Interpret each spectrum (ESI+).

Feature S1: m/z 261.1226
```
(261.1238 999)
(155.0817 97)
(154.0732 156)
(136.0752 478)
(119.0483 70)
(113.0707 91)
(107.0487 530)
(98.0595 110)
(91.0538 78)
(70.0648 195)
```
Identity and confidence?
cyclo(tyrosyl-prolyl), C14H16N2O3, [M+H]+, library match (level 2). SMILES O=C1C(Cc2ccc(O)cc2)N=C(O)C2CCCN12. Belongs to Organic acids and derivatives / Carboxylic acids and derivatives. RT = 62 s.
Peak formulas, by exact mass: 70.0648 C4H8N+ pyrrolinium (proline/pyrrolidine immonium); 91.0538 C7H7+ benzyl/tropylium; 98.0595 C5H8NO+; 107.0487 C7H7O+ hydroxybenzyl; 113.0707 C5H9N2O+; 119.0483 C8H7O+; 136.0752 C8H10NO+ tyrosine immonium; 154.0732 C7H10N2O2+•; 155.0817 C7H11N2O2+ (*C1N=C(O)C2CCCN2C1=O); 261.1238 precursor

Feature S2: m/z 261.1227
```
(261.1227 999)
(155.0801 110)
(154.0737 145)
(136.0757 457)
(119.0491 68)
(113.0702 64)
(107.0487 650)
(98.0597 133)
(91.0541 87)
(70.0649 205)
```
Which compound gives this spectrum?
cyclo(tyrosyl-prolyl), C14H16N2O3, [M+H]+, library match (level 2). SMILES N12CCCC1C(O)=NC(Cc1ccc(O)cc1)C2=O. Compound class: Organic acids and derivatives / Carboxylic acids and derivatives. RT = 65 s.
Peak formulas, by exact mass: 70.0649 C4H8N+ pyrrolinium (proline/pyrrolidine immonium); 91.0541 C7H7+ benzyl/tropylium; 98.0597 C5H8NO+; 107.0487 C7H7O+ hydroxybenzyl; 113.0702 C5H9N2O+; 119.0491 C8H7O+; 136.0757 C8H10NO+ tyrosine immonium; 154.0737 C7H10N2O2+•; 155.0801 C7H11N2O2+ (*C1N=C(O)C2CCCN2C1=O); 261.1227 precursor

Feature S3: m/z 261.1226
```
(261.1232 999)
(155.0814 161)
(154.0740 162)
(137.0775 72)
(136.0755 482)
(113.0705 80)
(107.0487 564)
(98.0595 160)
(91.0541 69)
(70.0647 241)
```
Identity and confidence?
C14H16N2O3, seen as [M+H]+. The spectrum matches cyclo(tyrosyl-prolyl), O=C1C(Cc2ccc(O)cc2)N=C(O)C2CCCN12 (MSI level 2). Compound class: Carboxylic acids and derivatives. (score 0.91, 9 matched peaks). RT = 77 s.
Peak formulas, by exact mass: 70.0647 C4H8N+ pyrrolinium (proline/pyrrolidine immonium); 98.0595 C5H8NO+; 107.0487 C7H7O+ hydroxybenzyl; 113.0705 C5H9N2O+; 136.0755 C8H10NO+ tyrosine immonium; 154.0740 C7H10N2O2+•; 155.0814 C7H11N2O2+ (*C1N=C(O)C2CCCN2C1=O); 261.1232 precursor

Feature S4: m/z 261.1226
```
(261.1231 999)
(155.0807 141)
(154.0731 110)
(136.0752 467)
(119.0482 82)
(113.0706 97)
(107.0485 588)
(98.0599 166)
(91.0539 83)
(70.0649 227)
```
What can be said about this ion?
[M+H]+, C14H16N2O3, O=C1C(Cc2ccc(O)cc2)N=C(O)C2CCCN12, cyclo(tyrosyl-prolyl) [level 2]. Compound class: Organic acids and derivatives / Carboxylic acids and derivatives. RT = 79 s.
Peak formulas, by exact mass: 70.0649 C4H8N+ pyrrolinium (proline/pyrrolidine immonium); 91.0539 C7H7+ benzyl/tropylium; 98.0599 C5H8NO+; 107.0485 C7H7O+ hydroxybenzyl; 113.0706 C5H9N2O+; 119.0482 C8H7O+; 136.0752 C8H10NO+ tyrosine immonium; 154.0731 C7H10N2O2+•; 155.0807 C7H11N2O2+ (*C1N=C(O)C2CCCN2C1=O); 261.1231 precursor

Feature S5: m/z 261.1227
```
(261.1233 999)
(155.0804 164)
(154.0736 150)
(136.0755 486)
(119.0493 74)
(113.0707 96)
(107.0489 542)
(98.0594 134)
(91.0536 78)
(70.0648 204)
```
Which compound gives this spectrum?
[M+H]+, C14H16N2O3, O=C1C(Cc2ccc(O)cc2)N=C(O)C2CCCN12, cyclo(tyrosyl-prolyl) [level 2]. (Carboxylic acids and derivatives). RT = 93 s.
Peak formulas, by exact mass: 70.0648 C4H8N+ pyrrolinium (proline/pyrrolidine immonium); 91.0536 C7H7+ benzyl/tropylium; 98.0594 C5H8NO+; 107.0489 C7H7O+ hydroxybenzyl; 113.0707 C5H9N2O+; 119.0493 C8H7O+; 136.0755 C8H10NO+ tyrosine immonium; 154.0736 C7H10N2O2+•; 155.0804 C7H11N2O2+ (*C1N=C(O)C2CCCN2C1=O); 261.1233 precursor

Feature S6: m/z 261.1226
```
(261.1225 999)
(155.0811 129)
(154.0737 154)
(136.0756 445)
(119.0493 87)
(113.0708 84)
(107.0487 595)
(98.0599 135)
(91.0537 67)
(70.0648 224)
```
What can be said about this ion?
cyclo(tyrosyl-prolyl), C14H16N2O3, [M+H]+, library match (level 2). SMILES O=C1C(Cc2ccc(O)cc2)N=C(O)C2CCCN12. (Organic acids and derivatives / Carboxylic acids and derivatives). RT = 94 s.
Peak formulas, by exact mass: 70.0648 C4H8N+ pyrrolinium (proline/pyrrolidine immonium); 91.0537 C7H7+ benzyl/tropylium; 98.0599 C5H8NO+; 107.0487 C7H7O+ hydroxybenzyl; 113.0708 C5H9N2O+; 119.0493 C8H7O+; 136.0756 C8H10NO+ tyrosine immonium; 154.0737 C7H10N2O2+•; 155.0811 C7H11N2O2+ (*C1N=C(O)C2CCCN2C1=O); 261.1225 precursor

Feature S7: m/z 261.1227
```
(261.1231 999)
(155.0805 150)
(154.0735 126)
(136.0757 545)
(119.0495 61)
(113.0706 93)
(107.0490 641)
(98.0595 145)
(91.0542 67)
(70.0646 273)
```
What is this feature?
Putatively cyclo(tyrosyl-prolyl) (C14H16N2O3, [M+H]+): O=C1C(Cc2ccc(O)cc2)N=C(O)C2CCCN12. (Organic acids and derivatives > Carboxylic acids and derivatives). RT = 95 s.
Peak formulas, by exact mass: 70.0646 C4H8N+ pyrrolinium (proline/pyrrolidine immonium); 91.0542 C7H7+ benzyl/tropylium; 98.0595 C5H8NO+; 107.0490 C7H7O+ hydroxybenzyl; 113.0706 C5H9N2O+; 119.0495 C8H7O+; 136.0757 C8H10NO+ tyrosine immonium; 154.0735 C7H10N2O2+•; 155.0805 C7H11N2O2+ (*C1N=C(O)C2CCCN2C1=O); 261.1231 precursor

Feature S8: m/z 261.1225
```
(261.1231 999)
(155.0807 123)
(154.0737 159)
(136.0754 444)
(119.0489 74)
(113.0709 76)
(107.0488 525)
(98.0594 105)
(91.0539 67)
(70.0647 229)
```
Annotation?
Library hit: cyclo(tyrosyl-prolyl); C14H16N2O3; [M+H]+; O=C1C(Cc2ccc(O)cc2)N=C(O)C2CCCN12. Compound class: Organic acids and derivatives / Carboxylic acids and derivatives. RT = 106 s.
Peak formulas, by exact mass: 70.0647 C4H8N+ pyrrolinium (proline/pyrrolidine immonium); 91.0539 C7H7+ benzyl/tropylium; 98.0594 C5H8NO+; 107.0488 C7H7O+ hydroxybenzyl; 113.0709 C5H9N2O+; 119.0489 C8H7O+; 136.0754 C8H10NO+ tyrosine immonium; 154.0737 C7H10N2O2+•; 155.0807 C7H11N2O2+ (*C1N=C(O)C2CCCN2C1=O); 261.1231 precursor

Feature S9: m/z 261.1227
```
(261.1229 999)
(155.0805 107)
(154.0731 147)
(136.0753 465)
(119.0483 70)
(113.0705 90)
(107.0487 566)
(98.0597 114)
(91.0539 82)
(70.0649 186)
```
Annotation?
[M+H]+, C14H16N2O3, O=C1C(Cc2ccc(O)cc2)N=C(O)C2CCCN12, cyclo(tyrosyl-prolyl) [level 2]. Compound class: Organic acids and derivatives > Carboxylic acids and derivatives. RT = 108 s.
Peak formulas, by exact mass: 70.0649 C4H8N+ pyrrolinium (proline/pyrrolidine immonium); 91.0539 C7H7+ benzyl/tropylium; 98.0597 C5H8NO+; 107.0487 C7H7O+ hydroxybenzyl; 113.0705 C5H9N2O+; 119.0483 C8H7O+; 136.0753 C8H10NO+ tyrosine immonium; 154.0731 C7H10N2O2+•; 155.0805 C7H11N2O2+ (*C1N=C(O)C2CCCN2C1=O); 261.1229 precursor

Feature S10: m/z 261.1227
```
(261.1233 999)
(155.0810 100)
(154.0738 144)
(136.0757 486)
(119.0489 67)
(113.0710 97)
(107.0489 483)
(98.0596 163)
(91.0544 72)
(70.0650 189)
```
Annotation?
cyclo(tyrosyl-prolyl), C14H16N2O3, [M+H]+, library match (level 2). SMILES C1(Cc2ccc(O)cc2)N=C(O)C2CCCN2C1=O. Belongs to Organic acids and derivatives / Carboxylic acids and derivatives. RT = 122 s.
Peak formulas, by exact mass: 70.0650 C4H8N+ pyrrolinium (proline/pyrrolidine immonium); 91.0544 C7H7+ benzyl/tropylium; 98.0596 C5H8NO+; 107.0489 C7H7O+ hydroxybenzyl; 113.0710 C5H9N2O+; 119.0489 C8H7O+; 136.0757 C8H10NO+ tyrosine immonium; 154.0738 C7H10N2O2+•; 155.0810 C7H11N2O2+ (*C1N=C(O)C2CCCN2C1=O); 261.1233 precursor

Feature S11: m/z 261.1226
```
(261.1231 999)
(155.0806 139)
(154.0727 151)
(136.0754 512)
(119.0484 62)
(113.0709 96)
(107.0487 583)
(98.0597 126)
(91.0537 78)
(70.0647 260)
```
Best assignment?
[M+H]+ of cyclo(tyrosyl-prolyl) (C14H16N2O3); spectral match. O=C1C(Cc2ccc(O)cc2)N=C(O)C2CCCN12. Compound class: Carboxylic acids and derivatives. RT = 123 s.
Peak formulas, by exact mass: 70.0647 C4H8N+ pyrrolinium (proline/pyrrolidine immonium); 91.0537 C7H7+ benzyl/tropylium; 98.0597 C5H8NO+; 107.0487 C7H7O+ hydroxybenzyl; 113.0709 C5H9N2O+; 119.0484 C8H7O+; 136.0754 C8H10NO+ tyrosine immonium; 154.0727 C7H10N2O2+•; 155.0806 C7H11N2O2+ (*C1N=C(O)C2CCCN2C1=O); 261.1231 precursor

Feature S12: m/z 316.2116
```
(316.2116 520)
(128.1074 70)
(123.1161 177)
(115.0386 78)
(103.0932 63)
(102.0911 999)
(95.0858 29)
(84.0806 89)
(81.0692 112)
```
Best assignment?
Likely formula C16H29NO5 ([M+H]+, ion C16H30NO5+). Likely class: Fatty Acyls. RT = 158 s.
Peak formulas, by exact mass: 81.0692 C6H9+; 84.0806 C5H10N+; 102.0911 C5H12NO+; 115.0386 C5H7O3+; 123.1161 C9H15+; 128.1074 C7H14NO+; 316.2116 precursor
Ranked candidates for C16H29NO5 [M+H]+: COC(=O)CCC(=O)OCCN1C(C)(C)CC(O)CC1(C)C: 10%; CC1(C)CC(OC(=O)CCCC(=O)O)CC(C)(C)N1CCO (in silico): 3%; COC(=O)CCC(=O)OC1CC(C)(C)N(CCO)C(C)(C)C1 (in silico): 3%; not listed: 84%

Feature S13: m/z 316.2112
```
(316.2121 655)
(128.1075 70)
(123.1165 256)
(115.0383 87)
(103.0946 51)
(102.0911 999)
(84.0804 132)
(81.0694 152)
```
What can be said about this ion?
Likely formula C16H29NO5 ([M+H]+, ion C16H30NO5+). Likely class: Fatty Acyls. RT = 159 s.
Peak formulas, by exact mass: 81.0694 C6H9+; 84.0804 C5H10N+; 102.0911 C5H12NO+; 115.0383 C5H7O3+; 123.1165 C9H15+; 316.2121 precursor
Ranked candidates for C16H29NO5 [M+H]+: COC(=O)CCC(=O)OCCN1C(C)(C)CC(O)CC1(C)C: 10%; CC1(C)CC(OC(=O)CCCC(=O)O)CC(C)(C)N1CCO (in silico): 3%; COC(=O)CCC(=O)OC1CC(C)(C)N(CCO)C(C)(C)C1 (in silico): 3%; not listed: 84%

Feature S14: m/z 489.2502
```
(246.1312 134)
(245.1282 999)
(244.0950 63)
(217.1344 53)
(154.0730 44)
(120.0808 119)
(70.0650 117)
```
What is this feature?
Composition C28H33N4O4+; not identified further. Likely class: Carboxylic acids and derivatives. RT = 243 s.
Peak formulas, by exact mass: 70.0650 C4H8N+; 120.0808 C8H10N+; 244.0950 C14H14NO3+; 245.1282 C14H17N2O2+

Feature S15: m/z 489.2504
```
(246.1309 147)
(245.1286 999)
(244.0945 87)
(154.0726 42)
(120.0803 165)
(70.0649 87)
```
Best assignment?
Composition C28H33N4O4+; not identified further. Likely class: Carboxylic acids and derivatives. RT = 244 s.
Peak formulas, by exact mass: 70.0649 C4H8N+; 120.0803 C8H10N+; 245.1286 C14H17N2O2+

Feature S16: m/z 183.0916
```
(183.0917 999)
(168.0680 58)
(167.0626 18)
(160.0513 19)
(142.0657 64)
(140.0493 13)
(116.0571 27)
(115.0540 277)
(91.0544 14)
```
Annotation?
Harman, Cc1nccc2c1[nH]c1ccccc12; C12H10N2, [M+H]+. No standard was run. Likely class: Harmala alkaloids. RT = 257 s.
Peak formulas, by exact mass: 91.0544 C7H7+; 115.0540 C9H7+; 140.0493 C10H6N+; 168.0680 C11H8N2+•; 183.0917 precursor
Ranked candidates for C12H10N2 [M+H]+: Harman, Cc1nccc2c1[nH]c1ccccc12: 92%; not listed: 8%

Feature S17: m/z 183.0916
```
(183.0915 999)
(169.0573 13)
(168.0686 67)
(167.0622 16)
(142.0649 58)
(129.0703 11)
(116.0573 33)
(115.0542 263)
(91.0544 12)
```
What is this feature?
Harman, Cc1nccc2c1[nH]c1ccccc12; C12H10N2, [M+H]+. No standard was run. Likely class: Harmala alkaloids. RT = 258 s.
Peak formulas, by exact mass: 91.0544 C7H7+; 115.0542 C9H7+; 129.0703 C10H9+; 142.0649 C10H8N+; 168.0686 C11H8N2+•; 183.0915 precursor
Ranked candidates for C12H10N2 [M+H]+: Harman, Cc1nccc2c1[nH]c1ccccc12: 92%; not listed: 8%

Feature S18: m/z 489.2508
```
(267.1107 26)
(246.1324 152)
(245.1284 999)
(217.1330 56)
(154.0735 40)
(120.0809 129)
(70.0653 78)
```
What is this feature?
Composition C28H33N4O4+; not identified further. Likely class: Carboxylic acids and derivatives. RT = 262 s.
Peak formulas, by exact mass: 70.0653 C4H8N+; 120.0809 C8H10N+; 217.1330 C13H17N2O+; 245.1284 C14H17N2O2+

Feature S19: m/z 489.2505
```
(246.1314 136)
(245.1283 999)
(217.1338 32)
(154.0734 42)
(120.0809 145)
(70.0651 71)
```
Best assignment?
Composition C28H33N4O4+; not identified further. Likely class: Carboxylic acids and derivatives. RT = 275 s.
Peak formulas, by exact mass: 70.0651 C4H8N+; 120.0809 C8H10N+; 245.1283 C14H17N2O2+

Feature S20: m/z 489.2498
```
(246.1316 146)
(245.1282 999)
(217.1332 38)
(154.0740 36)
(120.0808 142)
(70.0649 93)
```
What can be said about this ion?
Composition C28H33N4O4+; not identified further. Likely class: Carboxylic acids and derivatives. RT = 276 s.
Peak formulas, by exact mass: 70.0649 C4H8N+; 120.0808 C8H10N+; 245.1282 C14H17N2O2+

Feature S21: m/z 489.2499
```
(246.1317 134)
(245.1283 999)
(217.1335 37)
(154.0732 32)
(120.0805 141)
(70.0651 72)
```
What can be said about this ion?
Composition C28H33N4O4+; not identified further. Likely class: Carboxylic acids and derivatives. RT = 277 s.
Peak formulas, by exact mass: 70.0651 C4H8N+; 120.0805 C8H10N+; 245.1283 C14H17N2O2+

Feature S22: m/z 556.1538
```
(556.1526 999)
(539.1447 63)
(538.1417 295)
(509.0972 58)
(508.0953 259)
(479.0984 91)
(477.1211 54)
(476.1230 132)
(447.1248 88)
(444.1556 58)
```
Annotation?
C24H26ClF3N5O5+ fits the precursor and fragments; [M+H]+ of C24H25ClF3N5O5. Structure not assigned. RT = 403 s.
Peak formulas, by exact mass: 479.0984 C23H19ClF3N2O4+; 508.0953 C22H18ClF3N5O4+; 538.1417 C24H24ClF3N5O4+; 556.1526 precursor

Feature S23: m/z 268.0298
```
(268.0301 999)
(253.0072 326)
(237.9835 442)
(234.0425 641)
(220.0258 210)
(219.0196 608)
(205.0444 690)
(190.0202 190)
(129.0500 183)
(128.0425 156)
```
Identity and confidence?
Unknown. RT = 412 s

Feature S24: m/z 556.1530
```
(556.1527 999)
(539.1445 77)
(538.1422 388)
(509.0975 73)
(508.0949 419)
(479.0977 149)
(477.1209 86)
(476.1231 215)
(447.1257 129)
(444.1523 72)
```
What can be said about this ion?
Unassigned. RT = 418 s

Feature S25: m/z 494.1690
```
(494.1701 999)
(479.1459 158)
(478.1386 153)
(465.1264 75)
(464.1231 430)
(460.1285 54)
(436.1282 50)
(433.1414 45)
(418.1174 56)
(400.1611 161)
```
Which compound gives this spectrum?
Not annotated. RT = 432 s

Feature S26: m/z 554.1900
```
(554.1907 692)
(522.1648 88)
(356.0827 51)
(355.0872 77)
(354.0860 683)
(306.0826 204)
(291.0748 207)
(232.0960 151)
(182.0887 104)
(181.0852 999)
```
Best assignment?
No annotation. RT = 445 s

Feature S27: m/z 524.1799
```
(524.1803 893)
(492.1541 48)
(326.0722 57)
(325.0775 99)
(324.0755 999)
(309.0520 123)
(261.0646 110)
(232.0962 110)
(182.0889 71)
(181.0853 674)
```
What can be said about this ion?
No annotation. RT = 452 s

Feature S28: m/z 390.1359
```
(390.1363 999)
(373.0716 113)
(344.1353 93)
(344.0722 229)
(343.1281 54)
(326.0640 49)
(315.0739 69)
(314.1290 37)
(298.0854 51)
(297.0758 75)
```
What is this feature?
Unknown. RT = 468 s

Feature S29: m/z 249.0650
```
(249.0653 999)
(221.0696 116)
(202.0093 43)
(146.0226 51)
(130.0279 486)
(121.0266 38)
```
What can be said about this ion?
Tryptanthrin, O=C1c2ccccc2-n2c1nc1ccccc1c2=O; C15H8N2O2, [M+H]+. No standard was run. Likely class: Diazanaphthalenes. RT = 478 s.
Peak formulas, by exact mass: 221.0696 C14H9N2O+; 249.0653 precursor
Ranked candidates for C15H8N2O2 [M+H]+: Tryptanthrin, O=C1c2ccccc2-n2c1nc1ccccc1c2=O: 96%; not listed: 4%

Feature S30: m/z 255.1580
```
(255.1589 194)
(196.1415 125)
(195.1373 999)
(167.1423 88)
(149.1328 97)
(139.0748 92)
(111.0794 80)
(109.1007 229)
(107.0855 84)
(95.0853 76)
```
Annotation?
Composition C14H23O4+; not identified further. RT = 496 s.
Peak formulas, by exact mass: 95.0853 C7H11+; 107.0855 C8H11+; 109.1007 C8H13+; 111.0794 C7H11O+; 139.0748 C8H11O2+; 149.1328 C11H17+; 167.1423 C11H19O+; 195.1373 C12H19O2+; 255.1589 precursor

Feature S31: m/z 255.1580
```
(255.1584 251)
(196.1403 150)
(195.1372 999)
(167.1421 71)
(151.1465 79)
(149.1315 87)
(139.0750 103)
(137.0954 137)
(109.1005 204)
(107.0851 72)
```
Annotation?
Composition C14H23O4+; not identified further. RT = 498 s.
Peak formulas, by exact mass: 107.0851 C8H11+; 109.1005 C8H13+; 137.0954 C9H13O+; 139.0750 C8H11O2+; 149.1315 C11H17+; 151.1465 C11H19+; 167.1421 C11H19O+; 195.1372 C12H19O2+; 255.1584 precursor

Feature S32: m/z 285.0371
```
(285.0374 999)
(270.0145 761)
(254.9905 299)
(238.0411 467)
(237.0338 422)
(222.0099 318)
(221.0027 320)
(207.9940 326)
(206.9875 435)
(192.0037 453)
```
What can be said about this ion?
Unassigned. RT = 499 s

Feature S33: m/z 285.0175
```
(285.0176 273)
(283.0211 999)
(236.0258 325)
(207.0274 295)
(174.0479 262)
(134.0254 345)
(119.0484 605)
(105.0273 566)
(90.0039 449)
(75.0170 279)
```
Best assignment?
Unknown. RT = 533 s

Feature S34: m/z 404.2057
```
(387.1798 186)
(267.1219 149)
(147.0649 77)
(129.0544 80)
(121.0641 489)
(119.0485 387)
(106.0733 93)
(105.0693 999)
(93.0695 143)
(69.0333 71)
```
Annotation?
Likely formula C22H26O6 ([M+NH4]+, ion C22H30NO6+). RT = 543 s.
Peak formulas, by exact mass: 69.0333 C4H5O+; 93.0695 C7H9+; 105.0693 C8H9+; 119.0485 C8H7O+; 121.0641 C8H9O+; 129.0544 C6H9O3+; 147.0649 C6H11O4+; 267.1219 C14H19O5+; 387.1798 C22H27O6+
Ranked candidates for C22H26O6 [M+NH4]+: Cc1ccc(C2OC3COC(c4ccc(C)cc4)OC3C(C(O)CO)O2)cc1: 47%; Cc1cccc(C2OC3COC(c4cccc(C)c4)OC3C(C(O)CO)O2)c1: 6%; Cc1ccccc1C1OC2COC(c3ccccc3C)OC2C(C(O)CO)O1: 5%; Cc1ccc(C2OCC(C3OC(c4ccc(C)cc4)OC3C(O)CO)O2)cc1: 4%; not listed: 38%

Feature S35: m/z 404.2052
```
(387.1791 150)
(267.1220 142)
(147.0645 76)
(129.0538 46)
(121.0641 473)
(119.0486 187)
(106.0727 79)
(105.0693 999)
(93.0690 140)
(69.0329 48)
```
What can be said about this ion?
Composition C22H30NO6+; not identified further. RT = 545 s.
Peak formulas, by exact mass: 69.0329 C4H5O+; 93.0690 C7H9+; 105.0693 C8H9+; 119.0486 C8H7O+; 121.0641 C8H9O+; 129.0538 C6H9O3+; 147.0645 C6H11O4+; 267.1220 C14H19O5+; 387.1791 C22H27O6+

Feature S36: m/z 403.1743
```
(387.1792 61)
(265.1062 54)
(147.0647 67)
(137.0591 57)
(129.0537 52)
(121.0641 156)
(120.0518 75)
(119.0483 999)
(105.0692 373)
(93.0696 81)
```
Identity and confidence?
Likely formula C22H26O7 ([M+H]+, ion C22H27O7+). Likely class: Benzene and substituted derivatives. RT = 552 s.
Peak formulas, by exact mass: 93.0696 C7H9+; 105.0692 C8H9+; 119.0483 C8H7O+; 121.0641 C8H9O+; 129.0537 C6H9O3+; 137.0591 C8H9O2+; 147.0647 C6H11O4+; 265.1062 C14H17O5+
Ranked candidates for C22H26O7 [M+H]+: Cc1ccc(C2OC3COC(c4ccc(CO)cc4)OC3C(C(O)CO)O2)cc1 (in silico): 6%; Cc1ccc(C2OCC3OC(c4ccc(CO)cc4)OC(C(O)CO)C3O2)cc1 (in silico): 4%; Cc1ccc(C(=O)OCC(O)C(O)C(O)C2COC(c3ccc(C)cc3)O2)cc1 (in silico): 4%; not listed: 86%

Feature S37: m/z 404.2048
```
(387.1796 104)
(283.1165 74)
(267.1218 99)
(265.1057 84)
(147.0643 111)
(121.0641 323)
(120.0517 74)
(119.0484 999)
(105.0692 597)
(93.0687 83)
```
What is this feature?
Likely formula C22H26O6 ([M+NH4]+, ion C22H30NO6+). RT = 553 s.
Peak formulas, by exact mass: 93.0687 C7H9+; 105.0692 C8H9+; 119.0484 C8H7O+; 121.0641 C8H9O+; 147.0643 C6H11O4+; 265.1057 C14H17O5+; 267.1218 C14H19O5+; 283.1165 C14H19O6+; 387.1796 C22H27O6+
Ranked candidates for C22H26O6 [M+NH4]+: Cc1ccc(C2OC3COC(c4ccc(C)cc4)OC3C(C(O)CO)O2)cc1: 44%; Cc1ccc(C2OCC(C(O)C(O)C3COC(c4ccc(C)cc4)O3)O2)cc1: 7%; Cc1ccc(C2OCC(C3OC(c4ccc(C)cc4)OC3C(O)CO)O2)cc1: 4%; Cc1cccc(C2OC3COC(c4cccc(C)c4)OC3C(C(O)CO)O2)c1: 3%; not listed: 42%

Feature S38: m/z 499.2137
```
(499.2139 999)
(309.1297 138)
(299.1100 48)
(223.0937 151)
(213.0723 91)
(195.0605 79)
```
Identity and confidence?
Likely formula C22H36O11 ([M+Na]+, ion C22H36NaO11+). Likely class: Carboxylic acids and derivatives. RT = 557 s.
Peak formulas, by exact mass: 213.0723 C8H14NaO5+; 223.0937 C10H16NaO4+; 309.1297 C14H22NaO6+; 499.2139 precursor
Ranked candidates for C22H36O11 [M+Na]+: CCOC(=O)CC(C)OC(=O)CC(C)OC(=O)CC(C)OC(=O)CC(C)OC(=O)CC(C)O (in silico): 20%; not listed: 80%

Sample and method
Organism or sample type: Burkholderia cenocepacia
Mass spectrometer: impact II
Run details: genotype: wild type; method: positive mode, impact II; extract: ethyl acetate; strain: J2315; medium: M9 minimal medium
Dataset: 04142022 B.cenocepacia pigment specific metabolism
